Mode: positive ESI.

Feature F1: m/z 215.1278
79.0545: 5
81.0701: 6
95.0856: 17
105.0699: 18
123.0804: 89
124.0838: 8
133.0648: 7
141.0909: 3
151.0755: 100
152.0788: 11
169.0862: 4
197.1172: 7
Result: C11H19O4+; most likely C11H18O4 as [M+H]+. No structure assigned. tR 2.6 min.
Peaks:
  79.0545 C6H7+
  81.0701 C6H9+
  95.0856 C7H11+
  105.0699 C8H9+
  123.0804 C8H11O+ (loss of C3H8O3)
  133.0648 C9H9O+ (loss of C2H10O3)
  151.0755 C9H11O2+ (loss of C2H8O2)
  169.0862 C9H13O3+ (loss of C2H6O)
  197.1172 C11H17O3+ (loss of H2O)
Candidates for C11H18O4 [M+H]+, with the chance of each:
  COC(=O)CCC=CCCCC(=O)OC (in silico): 11%
  dimethyl 2-(4-methylpent-4-enyl)propanedioate, C=C(C)CCCC(C(=O)OC)C(=O)OC: 9%
  dimethyl (Z)-3-methyloct-2-enedioate, COC(=O)C=C(C)CCCCC(=O)OC: 4%
  something else: 76%

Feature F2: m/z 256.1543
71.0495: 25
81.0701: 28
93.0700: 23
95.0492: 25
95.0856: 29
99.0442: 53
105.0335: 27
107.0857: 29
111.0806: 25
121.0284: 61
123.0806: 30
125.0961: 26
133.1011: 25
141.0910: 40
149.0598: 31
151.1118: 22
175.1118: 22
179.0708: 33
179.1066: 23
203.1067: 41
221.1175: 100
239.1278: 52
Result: Ion formula C13H22NO4+; adduct and structure open. tR 2.5 min.
Peaks:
  71.0495 C4H7O+
  81.0701 C6H9+
  93.0700 C7H9+
  95.0492 C6H7O+
  95.0856 C7H11+
  99.0442 C5H7O2+
  105.0335 C7H5O+
  107.0857 C8H11+
  111.0806 C7H11O+
  121.0284 C7H5O2+
  123.0806 C8H11O+
  125.0961 C8H13O+
  133.1011 C10H13+
  141.0910 C8H13O2+
  151.1118 C10H15O+
  175.1118 C12H15O+ (loss of CH7NO3)
  179.0708 C10H11O3+ (loss of C3H11NO)
  179.1066 C11H15O2+ (loss of C2H7NO2)
  203.1067 C13H15O2+ (loss of 2 H2O + NH3)
  221.1175 C13H17O3+ (loss of H2O + NH3)
  239.1278 C13H19O4+ (loss of NH3)

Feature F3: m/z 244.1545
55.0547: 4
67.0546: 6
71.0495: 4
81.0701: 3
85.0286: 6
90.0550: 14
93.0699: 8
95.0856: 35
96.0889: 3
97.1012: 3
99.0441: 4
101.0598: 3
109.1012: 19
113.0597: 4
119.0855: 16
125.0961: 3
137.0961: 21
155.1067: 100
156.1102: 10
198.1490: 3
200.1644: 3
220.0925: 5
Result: Ion formula C12H22NO4+; adduct and structure open. tR 2.6 min.
Peaks:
  55.0547 C4H7+
  67.0546 C5H7+
  85.0286 C4H5O2+
  90.0550 C3H8NO2+
  93.0699 C7H9+
  95.0856 C7H11+
  109.1012 C8H13+
  119.0855 C9H11+
  137.0961 C9H13O+
  155.1067 C9H15O2+ (loss of C3H7NO2)

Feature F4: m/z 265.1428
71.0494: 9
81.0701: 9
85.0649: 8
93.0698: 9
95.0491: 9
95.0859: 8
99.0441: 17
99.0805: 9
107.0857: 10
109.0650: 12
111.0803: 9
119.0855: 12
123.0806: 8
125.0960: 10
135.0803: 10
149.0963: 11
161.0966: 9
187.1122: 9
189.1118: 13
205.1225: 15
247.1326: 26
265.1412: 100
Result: No annotation. tR 2.5 min.

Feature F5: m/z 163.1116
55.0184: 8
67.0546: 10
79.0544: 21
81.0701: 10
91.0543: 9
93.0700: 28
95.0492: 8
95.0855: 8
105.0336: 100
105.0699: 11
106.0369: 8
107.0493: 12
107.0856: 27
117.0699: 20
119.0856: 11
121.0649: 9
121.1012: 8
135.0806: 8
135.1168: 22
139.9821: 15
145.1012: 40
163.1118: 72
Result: Ion formula C11H15O+; adduct and structure open. tR 2.7 min.
Peaks:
  55.0184 C3H3O+
  67.0546 C5H7+ (loss of C6H8O)
  79.0544 C6H7+ (loss of C5H8O)
  81.0701 C6H9+ (loss of C5H6O)
  91.0543 C7H7+ (loss of C4H8O)
  93.0700 C7H9+ (loss of C4H6O)
  95.0492 C6H7O+ (loss of C5H8)
  95.0855 C7H11+ (loss of C4H4O)
  105.0336 C7H5O+ (loss of C4H10)
  105.0699 C8H9+ (loss of C3H6O)
  107.0493 C7H7O+ (loss of C4H8)
  107.0856 C8H11+ (loss of C3H4O)
  117.0699 C9H9+ (loss of C2H6O)
  119.0856 C9H11+ (loss of C2H4O)
  121.0649 C8H9O+ (loss of C3H6)
  121.1012 C9H13+ (loss of C2H2O)
  135.0806 C9H11O+ (loss of C2H4)
  135.1168 C10H15+ (loss of CO)
  145.1012 C11H13+ (loss of H2O)
  163.1118 C11H15O+ precursor

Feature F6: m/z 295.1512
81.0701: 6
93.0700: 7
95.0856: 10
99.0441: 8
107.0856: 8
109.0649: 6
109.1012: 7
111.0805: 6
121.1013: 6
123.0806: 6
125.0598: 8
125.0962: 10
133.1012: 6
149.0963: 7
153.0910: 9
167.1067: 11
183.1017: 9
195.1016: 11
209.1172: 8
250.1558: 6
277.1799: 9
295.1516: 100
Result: Ion formula C14H24NaO5+; adduct and structure open. This ion alone may not settle the call. tR 2.6 min.
Peaks:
  81.0701 C6H9+
  93.0700 C7H9+
  95.0856 C7H11+
  99.0441 C5H7O2+
  107.0856 C8H11+
  109.0649 C7H9O+
  109.1012 C8H13+
  111.0805 C7H11O+
  121.1013 C9H13+
  123.0806 C8H11O+
  125.0598 C7H9O2+
  125.0962 C8H13O+
  133.1012 C10H13+
  149.0963 C10H13O+
  153.0910 C9H13O2+
  167.1067 C10H15O2+
  183.1017 C10H15O3+
  195.1016 C11H15O3+
  209.1172 C12H17O3+ (loss of C2H7NaO2)
  295.1516 C14H24NaO5+ precursor

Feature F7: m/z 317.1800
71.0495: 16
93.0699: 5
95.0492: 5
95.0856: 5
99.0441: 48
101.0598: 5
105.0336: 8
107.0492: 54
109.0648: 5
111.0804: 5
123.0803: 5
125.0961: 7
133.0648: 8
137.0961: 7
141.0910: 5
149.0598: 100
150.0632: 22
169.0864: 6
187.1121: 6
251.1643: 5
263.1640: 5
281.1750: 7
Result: Not annotated. tR 2.6 min.

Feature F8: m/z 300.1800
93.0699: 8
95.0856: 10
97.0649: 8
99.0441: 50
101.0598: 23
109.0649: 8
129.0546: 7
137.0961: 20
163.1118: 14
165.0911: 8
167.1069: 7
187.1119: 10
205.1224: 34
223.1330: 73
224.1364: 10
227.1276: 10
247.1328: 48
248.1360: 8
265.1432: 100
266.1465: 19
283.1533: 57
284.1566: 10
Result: C15H26NO5+; most likely C15H22O5 as [M+NH4]+. No structure assigned. tR 2.5 min.
Peaks:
  93.0699 C7H9+
  95.0856 C7H11+
  97.0649 C6H9O+
  99.0441 C5H7O2+
  101.0598 C5H9O2+
  109.0649 C7H9O+
  129.0546 C6H9O3+
  137.0961 C9H13O+
  163.1118 C11H15O+
  165.0911 C10H13O2+
  167.1069 C10H15O2+
  187.1119 C13H15O+
  205.1224 C13H17O2+ (loss of C2H9NO3)
  223.1330 C13H19O3+ (loss of C2H7NO2)
  227.1276 C12H19O4+ (loss of C3H7NO)
  247.1328 C15H19O3+ (loss of 2 H2O + NH3)
  265.1432 C15H21O4+ (loss of H2O + NH3)
  283.1533 C15H23O5+ (loss of NH3)

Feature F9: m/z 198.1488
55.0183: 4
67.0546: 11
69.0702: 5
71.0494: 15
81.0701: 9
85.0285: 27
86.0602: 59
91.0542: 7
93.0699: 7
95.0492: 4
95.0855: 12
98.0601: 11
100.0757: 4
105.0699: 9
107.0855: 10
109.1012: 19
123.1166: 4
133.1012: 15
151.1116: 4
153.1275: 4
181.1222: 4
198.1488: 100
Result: Ion formula probably C11H20NO2+. tR 2.7 min.
Peaks:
  55.0183 C3H3O+
  67.0546 C5H7+
  69.0702 C5H9+
  71.0494 C4H7O+
  81.0701 C6H9+
  85.0285 C4H5O2+
  86.0602 C4H8NO+
  91.0542 C7H7+
  93.0699 C7H9+
  95.0492 C6H7O+
  95.0855 C7H11+
  98.0601 C5H8NO+
  100.0757 C5H10NO+ (loss of C6H10O)
  105.0699 C8H9+ (loss of C3H11NO2)
  107.0855 C8H11+ (loss of C3H9NO2)
  109.1012 C8H13+ (loss of C3H7NO2)
  123.1166 C9H15+ (loss of C2H5NO2)
  133.1012 C10H13+ (loss of CH7NO2)
  151.1116 C10H15O+ (loss of CH5NO)
  153.1275 C10H17O+ (loss of CH3NO)
  181.1222 C11H17O2+ (loss of NH3)
  198.1488 C11H20NO2+ precursor

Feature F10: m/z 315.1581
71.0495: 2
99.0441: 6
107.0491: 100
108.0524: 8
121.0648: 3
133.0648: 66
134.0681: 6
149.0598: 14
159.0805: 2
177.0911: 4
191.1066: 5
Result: C19H22O4, [M+H]+: Platyphyllonol or an isomer (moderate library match). c1cc(O)ccc1CCC(=O)CC(O)CCc1ccc(O)cc1. Compound class: Diarylheptanoids. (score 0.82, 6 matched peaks). tR 2.7 min.
Peaks:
  107.0491 C7H7O+
  121.0648 C8H9O+
  133.0648 C9H9O+
  159.0805 C11H11O+

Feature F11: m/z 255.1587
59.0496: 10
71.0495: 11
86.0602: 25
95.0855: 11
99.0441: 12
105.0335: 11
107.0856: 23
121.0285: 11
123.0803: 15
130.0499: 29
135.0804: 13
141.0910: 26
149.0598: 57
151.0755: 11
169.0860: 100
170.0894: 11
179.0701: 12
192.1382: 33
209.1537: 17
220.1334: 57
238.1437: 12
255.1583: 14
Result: C14H23O4+; most likely C14H22O4 as [M+H]+. No structure assigned. tR 2.6 min.
Peaks:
  59.0496 C3H7O+
  71.0495 C4H7O+
  95.0855 C7H11+
  99.0441 C5H7O2+
  105.0335 C7H5O+
  107.0856 C8H11+
  121.0285 C7H5O2+
  123.0803 C8H11O+
  135.0804 C9H11O+
  141.0910 C8H13O2+
  151.0755 C9H11O2+
  169.0860 C9H13O3+ (loss of C5H10O)
  209.1537 C13H21O2+ (loss of CH2O2)
  255.1583 C14H23O4+ precursor

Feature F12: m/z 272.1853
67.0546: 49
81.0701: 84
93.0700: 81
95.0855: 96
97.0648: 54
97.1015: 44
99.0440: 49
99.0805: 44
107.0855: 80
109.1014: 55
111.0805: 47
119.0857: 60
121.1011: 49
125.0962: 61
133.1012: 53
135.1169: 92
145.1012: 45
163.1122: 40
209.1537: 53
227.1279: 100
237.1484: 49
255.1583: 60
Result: Ion formula C14H26NO4+; adduct and structure open. tR 2.7 min.
Peaks:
  67.0546 C5H7+
  81.0701 C6H9+
  93.0700 C7H9+
  95.0855 C7H11+
  97.0648 C6H9O+
  97.1015 C7H13+
  99.0440 C5H7O2+
  99.0805 C6H11O+
  107.0855 C8H11+
  109.1014 C8H13+
  111.0805 C7H11O+
  119.0857 C9H11+
  121.1011 C9H13+
  125.0962 C8H13O+
  133.1012 C10H13+
  135.1169 C10H15+
  145.1012 C11H13+
  163.1122 C11H15O+
  209.1537 C13H21O2+ (loss of CH5NO2)
  227.1279 C12H19O4+ (loss of C2H7N)
  237.1484 C14H21O3+ (loss of H2O + NH3)
  255.1583 C14H23O4+ (loss of NH3)

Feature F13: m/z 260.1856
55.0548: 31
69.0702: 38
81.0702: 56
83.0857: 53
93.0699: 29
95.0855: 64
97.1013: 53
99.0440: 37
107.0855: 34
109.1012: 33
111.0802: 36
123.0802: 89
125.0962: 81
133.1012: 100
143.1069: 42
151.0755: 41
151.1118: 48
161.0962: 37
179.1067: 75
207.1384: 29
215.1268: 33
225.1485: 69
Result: C13H26NO4+; most likely C13H22O4 as [M+NH4]+. No structure assigned. tR 2.6 min.
Peaks:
  55.0548 C4H7+
  69.0702 C5H9+
  81.0702 C6H9+
  83.0857 C6H11+
  93.0699 C7H9+
  95.0855 C7H11+
  97.1013 C7H13+
  99.0440 C5H7O2+
  107.0855 C8H11+
  109.1012 C8H13+
  111.0802 C7H11O+
  123.0802 C8H11O+
  125.0962 C8H13O+
  133.1012 C10H13+
  143.1069 C8H15O2+
  151.1118 C10H15O+
  161.0962 C11H13O+ (loss of C2H13NO3)
  179.1067 C11H15O2+ (loss of C2H11NO2)
  207.1384 C13H19O2+ (loss of 2 H2O + NH3)
  215.1268 C11H19O4+ (loss of C2H7N)
  225.1485 C13H21O3+ (loss of H2O + NH3)

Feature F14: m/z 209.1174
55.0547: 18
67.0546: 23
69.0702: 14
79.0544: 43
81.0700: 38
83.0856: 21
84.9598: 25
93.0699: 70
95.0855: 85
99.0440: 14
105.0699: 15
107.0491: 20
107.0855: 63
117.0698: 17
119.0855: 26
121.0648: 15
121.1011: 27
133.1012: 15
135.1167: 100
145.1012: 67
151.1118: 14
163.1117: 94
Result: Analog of Dihydroactinidiolide (CC1(C)CCCC2(C)OC(=O)C=C12); mass difference +27.9949, +CO. Ion C12H17O3+, neutral C12H16O3. The link is tentative. tR 2.7 min.
Peaks:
  55.0547 C4H7+
  67.0546 C5H7+
  69.0702 C5H9+
  79.0544 C6H7+
  81.0700 C6H9+
  93.0699 C7H9+
  95.0855 C7H11+
  105.0699 C8H9+
  107.0491 C7H7O+
  107.0855 C8H11+
  117.0698 C9H9+ (loss of C3H8O3)
  119.0855 C9H11+ (loss of C3H6O3)
  121.0648 C8H9O+ (loss of C4H8O2)
  121.1011 C9H13+ (loss of C3H4O3)
  135.1167 C10H15+ (loss of C2H2O3)
  145.1012 C11H13+ (loss of CH2O2 + H2O)
  163.1117 C11H15O+ (loss of CH2O2)

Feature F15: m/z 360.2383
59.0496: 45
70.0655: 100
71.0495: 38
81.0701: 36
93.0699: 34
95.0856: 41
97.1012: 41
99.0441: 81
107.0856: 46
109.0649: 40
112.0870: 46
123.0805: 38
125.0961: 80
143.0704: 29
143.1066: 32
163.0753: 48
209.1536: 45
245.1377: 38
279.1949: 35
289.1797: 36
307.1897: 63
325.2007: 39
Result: Ion formula C18H34NO6+; adduct and structure open. tR 2.7 min.
Peaks:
  59.0496 C3H7O+
  71.0495 C4H7O+
  81.0701 C6H9+
  93.0699 C7H9+
  95.0856 C7H11+
  97.1012 C7H13+
  99.0441 C5H7O2+
  107.0856 C8H11+
  109.0649 C7H9O+
  123.0805 C8H11O+
  125.0961 C8H13O+
  143.0704 C7H11O3+
  143.1066 C8H15O2+
  163.0753 C10H11O2+
  209.1536 C13H21O2+
  245.1377 C12H21O5+
  279.1949 C17H27O3+ (loss of CH7NO3)
  289.1797 C18H25O3+ (loss of H9NO3)
  307.1897 C18H27O4+ (loss of 2 H2O + NH3)
  325.2007 C18H29O5+ (loss of H2O + NH3)

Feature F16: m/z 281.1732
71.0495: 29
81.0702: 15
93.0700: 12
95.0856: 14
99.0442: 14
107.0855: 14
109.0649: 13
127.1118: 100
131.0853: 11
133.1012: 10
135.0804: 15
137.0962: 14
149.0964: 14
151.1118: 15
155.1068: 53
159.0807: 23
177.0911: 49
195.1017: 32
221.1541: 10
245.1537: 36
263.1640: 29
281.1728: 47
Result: Ion formula C16H25O4+; adduct and structure open. tR 2.8 min.
Peaks:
  71.0495 C4H7O+
  81.0702 C6H9+
  93.0700 C7H9+
  95.0856 C7H11+
  99.0442 C5H7O2+
  107.0855 C8H11+
  109.0649 C7H9O+
  127.1118 C8H15O+
  131.0853 C10H11+
  133.1012 C10H13+
  135.0804 C9H11O+
  137.0962 C9H13O+
  149.0964 C10H13O+
  151.1118 C10H15O+
  155.1068 C9H15O2+
  177.0911 C11H13O2+
  195.1017 C11H15O3+ (loss of C5H10O)
  221.1541 C14H21O2+ (loss of C2H4O2)
  245.1537 C16H21O2+ (loss of 2 H2O)
  263.1640 C16H23O3+ (loss of H2O)
  281.1728 C16H25O4+ precursor

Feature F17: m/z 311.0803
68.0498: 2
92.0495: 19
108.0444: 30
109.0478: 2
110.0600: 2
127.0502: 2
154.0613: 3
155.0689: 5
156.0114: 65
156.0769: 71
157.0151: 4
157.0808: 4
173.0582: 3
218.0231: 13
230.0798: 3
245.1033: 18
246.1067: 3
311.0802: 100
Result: Neutral formula C12H14N4O4S ([M+H]+); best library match Sulfadimethoxine, SMILES COc1cc(NS(=O)(=O)c2ccc(N)cc2)nc(OC)n1. Ambiguous: Sulfadoxine (COc1ncnc(NS(=O)(=O)c2ccc(N)cc2)c1OC) fits too. Compound class: Benzenoids / Benzene and substituted derivatives. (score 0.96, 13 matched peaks). tR 2.6 min.
Peaks:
  92.0495 C6H6N+
  108.0444 C6H6NO+
  110.0600 C6H8NO+
  127.0502 C5H7N2O2+
  154.0613 C6H8N3O2+
  156.0114 C6H6NO2S+
  156.0769 C6H10N3O2+
  218.0231 C6H8N3O4S+ (loss of C6H7N)
  245.1033 C12H13N4O2+ (loss of H2O2S)
  311.0802 C12H15N4O4S+ precursor

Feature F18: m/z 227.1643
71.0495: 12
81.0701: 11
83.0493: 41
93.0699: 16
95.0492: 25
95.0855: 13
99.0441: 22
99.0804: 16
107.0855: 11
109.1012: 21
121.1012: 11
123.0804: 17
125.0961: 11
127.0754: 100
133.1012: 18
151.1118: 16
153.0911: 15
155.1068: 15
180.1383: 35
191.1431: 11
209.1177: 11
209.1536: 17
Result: C13H23O3+; most likely C13H22O3 as [M+H]+. No structure assigned. tR 2.6 min.
Peaks:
  71.0495 C4H7O+
  81.0701 C6H9+
  83.0493 C5H7O+
  93.0699 C7H9+
  95.0492 C6H7O+
  95.0855 C7H11+
  99.0441 C5H7O2+
  99.0804 C6H11O+
  107.0855 C8H11+
  109.1012 C8H13+
  121.1012 C9H13+
  123.0804 C8H11O+
  125.0961 C8H13O+
  127.0754 C7H11O2+
  133.1012 C10H13+ (loss of C3H10O3)
  151.1118 C10H15O+ (loss of C3H8O2)
  153.0911 C9H13O2+ (loss of C4H10O)
  155.1068 C9H15O2+ (loss of C4H8O)
  191.1431 C13H19O+ (loss of 2 H2O)
  209.1536 C13H21O2+ (loss of H2O)

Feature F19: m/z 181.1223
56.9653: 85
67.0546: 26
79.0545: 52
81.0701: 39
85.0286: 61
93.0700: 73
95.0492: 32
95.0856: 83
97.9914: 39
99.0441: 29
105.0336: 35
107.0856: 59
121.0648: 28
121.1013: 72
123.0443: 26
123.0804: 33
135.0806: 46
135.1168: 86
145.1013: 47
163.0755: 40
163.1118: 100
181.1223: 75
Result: Ion formula C11H17O2+; adduct and structure open. tR 2.7 min.
Peaks:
  67.0546 C5H7+
  79.0545 C6H7+
  81.0701 C6H9+
  85.0286 C4H5O2+ (loss of C7H12)
  93.0700 C7H9+ (loss of C4H8O2)
  95.0492 C6H7O+ (loss of C5H10O)
  95.0856 C7H11+ (loss of C4H6O2)
  99.0441 C5H7O2+ (loss of C6H10)
  107.0856 C8H11+ (loss of C3H6O2)
  121.0648 C8H9O+ (loss of C3H8O)
  121.1013 C9H13+ (loss of C2H4O2)
  123.0443 C7H7O2+ (loss of C4H10)
  123.0804 C8H11O+ (loss of C3H6O)
  135.0806 C9H11O+ (loss of C2H6O)
  135.1168 C10H15+ (loss of CH2O2)
  145.1013 C11H13+ (loss of 2 H2O)
  163.1118 C11H15O+ (loss of H2O)
  181.1223 C11H17O2+ precursor

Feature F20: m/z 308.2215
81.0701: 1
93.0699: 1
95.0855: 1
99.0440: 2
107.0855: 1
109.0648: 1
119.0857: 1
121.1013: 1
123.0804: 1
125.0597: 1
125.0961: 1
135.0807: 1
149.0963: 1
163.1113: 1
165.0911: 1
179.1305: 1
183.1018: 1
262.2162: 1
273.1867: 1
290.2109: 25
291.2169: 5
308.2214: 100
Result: Ion formula C18H30NO3+; adduct and structure open. tR 2.7 min.
Peaks:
  99.0440 C5H7O2+
  107.0855 C8H11+
  123.0804 C8H11O+
  262.2162 C17H28NO+ (loss of CH2O2)
  290.2109 C18H28NO2+ (loss of H2O)
  308.2214 C18H30NO3+ precursor

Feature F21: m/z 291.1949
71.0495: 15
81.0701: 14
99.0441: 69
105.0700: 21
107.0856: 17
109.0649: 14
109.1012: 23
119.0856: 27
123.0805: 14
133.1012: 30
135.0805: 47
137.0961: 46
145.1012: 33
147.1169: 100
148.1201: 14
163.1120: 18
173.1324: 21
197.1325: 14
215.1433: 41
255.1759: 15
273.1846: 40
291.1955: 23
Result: Ion formula C18H27O3+; adduct and structure open. tR 2.6 min.
Peaks:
  71.0495 C4H7O+
  81.0701 C6H9+
  99.0441 C5H7O2+
  105.0700 C8H9+
  107.0856 C8H11+
  109.0649 C7H9O+
  109.1012 C8H13+
  119.0856 C9H11+
  123.0805 C8H11O+
  133.1012 C10H13+
  135.0805 C9H11O+
  137.0961 C9H13O+
  145.1012 C11H13+
  147.1169 C11H15+
  163.1120 C11H15O+
  173.1324 C13H17+
  197.1325 C15H17+ (loss of C3H10O3)
  215.1433 C15H19O+ (loss of C3H8O2)
  255.1759 C18H23O+ (loss of 2 H2O)
  273.1846 C18H25O2+ (loss of H2O)
  291.1955 C18H27O3+ precursor

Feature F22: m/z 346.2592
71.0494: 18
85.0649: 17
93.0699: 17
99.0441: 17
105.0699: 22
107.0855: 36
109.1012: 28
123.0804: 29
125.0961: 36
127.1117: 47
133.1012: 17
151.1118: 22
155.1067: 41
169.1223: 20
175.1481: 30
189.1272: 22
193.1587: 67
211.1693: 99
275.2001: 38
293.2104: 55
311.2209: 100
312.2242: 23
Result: C18H36NO5+; most likely C18H32O5 as [M+NH4]+. No structure assigned. tR 2.8 min.
Peaks:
  71.0494 C4H7O+
  85.0649 C5H9O+
  93.0699 C7H9+
  99.0441 C5H7O2+
  105.0699 C8H9+
  107.0855 C8H11+
  109.1012 C8H13+
  123.0804 C8H11O+
  125.0961 C8H13O+
  127.1117 C8H15O+
  133.1012 C10H13+
  151.1118 C10H15O+
  155.1067 C9H15O2+
  169.1223 C10H17O2+
  175.1481 C13H19+
  189.1272 C13H17O+
  211.1693 C13H23O2+
  275.2001 C18H27O2+ (loss of H9NO3)
  293.2104 C18H29O3+ (loss of 2 H2O + NH3)
  311.2209 C18H31O4+ (loss of H2O + NH3)

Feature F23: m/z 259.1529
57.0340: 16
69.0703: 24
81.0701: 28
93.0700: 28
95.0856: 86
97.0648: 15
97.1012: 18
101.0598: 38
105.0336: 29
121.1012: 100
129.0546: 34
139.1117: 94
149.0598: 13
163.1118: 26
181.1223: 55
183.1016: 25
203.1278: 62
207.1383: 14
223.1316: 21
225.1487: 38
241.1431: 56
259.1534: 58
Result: C13H23O5+; most likely C13H22O5 as [M+H]+. No structure assigned. tR 2.5 min.
Peaks:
  57.0340 C3H5O+
  69.0703 C5H9+
  81.0701 C6H9+
  93.0700 C7H9+
  95.0856 C7H11+
  97.0648 C6H9O+
  97.1012 C7H13+
  101.0598 C5H9O2+
  105.0336 C7H5O+
  121.1012 C9H13+
  129.0546 C6H9O3+
  139.1117 C9H15O+
  163.1118 C11H15O+ (loss of C2H8O4)
  181.1223 C11H17O2+ (loss of C2H6O3)
  183.1016 C10H15O3+ (loss of C3H8O2)
  203.1278 C10H19O4+ (loss of C3H4O)
  223.1316 C13H19O3+ (loss of 2 H2O)
  241.1431 C13H21O4+ (loss of H2O)
  259.1534 C13H23O5+ precursor
Candidates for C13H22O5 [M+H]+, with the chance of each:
  10-(oxiran-2-ylmethoxy)-10-oxodecanoic acid, O=C(O)CCCCCCCCC(=O)OCC1CO1: 9%
  O=C1CCCCCCCCC(=O)OCC(O)CO1 (in silico): 3%
  something else: 88%

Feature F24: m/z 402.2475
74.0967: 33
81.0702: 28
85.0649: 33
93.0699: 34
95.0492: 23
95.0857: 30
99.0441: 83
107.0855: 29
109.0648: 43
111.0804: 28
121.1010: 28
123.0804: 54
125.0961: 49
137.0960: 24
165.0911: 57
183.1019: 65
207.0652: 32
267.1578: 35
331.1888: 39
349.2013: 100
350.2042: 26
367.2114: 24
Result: Ion formula C20H36NO7+; adduct and structure open. tR 2.7 min.
Peaks:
  81.0702 C6H9+
  85.0649 C5H9O+
  93.0699 C7H9+
  95.0492 C6H7O+
  95.0857 C7H11+
  99.0441 C5H7O2+
  107.0855 C8H11+
  109.0648 C7H9O+
  111.0804 C7H11O+
  121.1010 C9H13+
  123.0804 C8H11O+
  125.0961 C8H13O+
  137.0960 C9H13O+
  165.0911 C10H13O2+
  183.1019 C10H15O3+
  207.0652 C11H11O4+
  267.1578 C15H23O4+
  331.1888 C20H27O4+ (loss of H9NO3)
  349.2013 C20H29O5+ (loss of 2 H2O + NH3)
  367.2114 C20H31O6+ (loss of H2O + NH3)

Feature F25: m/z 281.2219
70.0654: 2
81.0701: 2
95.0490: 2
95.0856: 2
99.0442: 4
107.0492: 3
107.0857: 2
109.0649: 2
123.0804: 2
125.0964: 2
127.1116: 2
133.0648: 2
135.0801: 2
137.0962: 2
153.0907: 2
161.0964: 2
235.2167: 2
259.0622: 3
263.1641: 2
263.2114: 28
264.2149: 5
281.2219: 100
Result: C16H29N2O2+; most likely C16H28N2O2 as [M+H]+. No structure assigned. tR 2.6 min.
Peaks:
  70.0654 C4H8N+
  81.0701 C6H9+
  95.0490 C6H7O+
  95.0856 C7H11+
  99.0442 C5H7O2+
  107.0492 C7H7O+
  107.0857 C8H11+
  109.0649 C7H9O+
  123.0804 C8H11O+
  125.0964 C8H13O+
  127.1116 C8H15O+
  133.0648 C9H9O+
  135.0801 C9H11O+
  137.0962 C9H13O+
  153.0907 C9H13O2+
  235.2167 C15H27N2+ (loss of CH2O2)
  263.2114 C16H27N2O+ (loss of H2O)
  281.2219 C16H29N2O2+ precursor

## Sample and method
Organism: Homo sapiens
MS platform: Q Exactive
Study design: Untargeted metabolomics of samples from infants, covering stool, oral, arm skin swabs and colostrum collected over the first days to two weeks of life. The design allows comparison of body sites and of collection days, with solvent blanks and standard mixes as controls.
This injection: extract: ethanol-water (9:1); method: C18 reverse phase, positive ESI, Q Exactive; material: oral cavity swab; time: day 1
